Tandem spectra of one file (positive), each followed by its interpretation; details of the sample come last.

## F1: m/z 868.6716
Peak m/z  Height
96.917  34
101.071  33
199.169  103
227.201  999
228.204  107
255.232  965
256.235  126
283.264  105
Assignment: Fragments: 283.264 C18H35O2+, 255.232 C16H31O2+, 227.201 C14H27O2+, 199.169 C12H23O2+. Ion C46H94NO13+, likely [M+NH4]+ of C46H90O13; structure open. Likely class: Glycerolipids. Retention time: 9.9 min.
Candidates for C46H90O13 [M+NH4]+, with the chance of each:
  CCCCCCCCCCCCCC(=O)OCCOCCOCCOCCOCCOCCOCCOCCOCCOCCOC(=O)CCCCCCCCCCC (in silico), p=22%
  none of these, p=78%

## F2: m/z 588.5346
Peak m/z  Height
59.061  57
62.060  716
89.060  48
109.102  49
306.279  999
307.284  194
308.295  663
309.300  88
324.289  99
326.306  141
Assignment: Peaks explained: 306.279 C20H36NO+, 62.060 C2H8NO+. Ion C38H70NO3+, likely [M+H]+ of C38H69NO3; structure open. Likely class: Fatty Acyls. Retention time: 9.6 min.
Candidates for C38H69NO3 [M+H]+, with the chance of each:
  CCCCCC=CCC=CCCCCCCCC(=O)NCCOC(=O)CCCCCCCC=CCCCCCCCC (in silico), p=19%
  none of these, p=81%

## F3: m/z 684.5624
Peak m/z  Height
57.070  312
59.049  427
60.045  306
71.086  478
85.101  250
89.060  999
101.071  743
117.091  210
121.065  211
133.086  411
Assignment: Peaks explained: 71.086 C5H11+, 59.049 C3H7O+. Ion formula C36H78NO10+; adduct and structure open. Retention time: 9.2 min.

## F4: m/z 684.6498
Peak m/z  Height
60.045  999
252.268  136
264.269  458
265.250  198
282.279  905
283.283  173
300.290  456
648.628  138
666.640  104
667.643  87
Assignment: Ion formula C42H86NO5+; adduct and structure open. Retention time: 9.9 min.

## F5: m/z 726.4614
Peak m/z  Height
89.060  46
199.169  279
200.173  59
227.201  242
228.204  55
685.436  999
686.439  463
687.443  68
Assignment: Not annotated. Retention time: 9.0 min.

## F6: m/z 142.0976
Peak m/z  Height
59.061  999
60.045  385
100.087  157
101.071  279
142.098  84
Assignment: Fragments: 101.071 C4H9N2O+, 60.045 C2H6NO+, 59.061 C2H7N2+. Ion C6H12N3O+, likely [M+H]+ of C6H11N3O; structure open. Likely class: Carboxylic acids and derivatives. Retention time: 8.8 min.

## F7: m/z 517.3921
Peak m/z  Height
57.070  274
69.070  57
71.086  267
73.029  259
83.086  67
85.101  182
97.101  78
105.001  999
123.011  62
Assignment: Ion formula C29H57O5S+; adduct and structure open. Likely class: Carboxylic acids and derivatives. Retention time: 9.4 min.

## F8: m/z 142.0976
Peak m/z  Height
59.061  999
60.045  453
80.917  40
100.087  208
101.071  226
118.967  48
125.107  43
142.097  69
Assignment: Main product ions: 101.071 C4H9N2O+, 100.087 C4H10N3+, 60.045 C2H6NO+, 59.061 C2H7N2+. Ion C6H12N3O+, likely [M+H]+ of C6H11N3O; structure open. Retention time: 9.4 min.

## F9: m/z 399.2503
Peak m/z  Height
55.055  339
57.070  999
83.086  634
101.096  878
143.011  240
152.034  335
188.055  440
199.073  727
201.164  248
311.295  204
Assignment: Peaks explained: 101.096 C6H13O+, 57.070 C4H9+. [M+H]+ of C18H39O7P. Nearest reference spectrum Tri(butoxyethyl)phosphate, CCCCOCCOP(=O)(OCCOCCCC)OCCOCCCC; the fit is partial, so an isomer is as likely. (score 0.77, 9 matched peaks). Retention time: 10.0 min.

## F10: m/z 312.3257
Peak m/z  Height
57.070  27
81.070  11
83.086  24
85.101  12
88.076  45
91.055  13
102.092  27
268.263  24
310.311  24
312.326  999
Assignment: Fragments: 88.076 C4H10NO+, 57.070 C4H9+. Ion C20H42NO+, likely [M+H]+ of C20H41NO; structure open. Retention time: 8.9 min.
Candidates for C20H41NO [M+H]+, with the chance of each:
  Icosanamide, CCCCCCCCCCCCCCCCCCCC(N)=O, p=16%
  none of these, p=84%

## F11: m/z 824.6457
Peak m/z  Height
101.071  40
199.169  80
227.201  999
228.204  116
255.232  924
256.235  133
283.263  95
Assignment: Fragment formulas: 255.232 C16H31O2+, 227.201 C14H27O2+. Ion C44H90NO12+, likely [M+NH4]+ of C44H86O12; structure open. Retention time: 9.9 min.
Candidates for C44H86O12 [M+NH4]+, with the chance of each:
  CCCCCCCCCCCCCC(=O)OCCOCCOCCOCCOCCOCCOCCOCCOCCOC(=O)CCCCCCCCCCC (in silico), p=21%
  none of these, p=79%

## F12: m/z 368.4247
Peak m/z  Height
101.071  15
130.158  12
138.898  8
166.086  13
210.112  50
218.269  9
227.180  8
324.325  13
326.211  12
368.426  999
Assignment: No annotation. Retention time: 9.8 min.

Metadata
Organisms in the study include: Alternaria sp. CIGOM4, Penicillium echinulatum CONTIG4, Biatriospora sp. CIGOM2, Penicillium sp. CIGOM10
Mass spectrometer: Q Exactive Plus
Extract: methanol-chloroform 1:1, defatted with hexane
Material: fungal solid rice culture extract
Data set: SELECTED DEEP SEA SEDIMENT FUNGI CIGOM 20211012
Keywords: marine fungi, deep-sea sediments, metabolomics
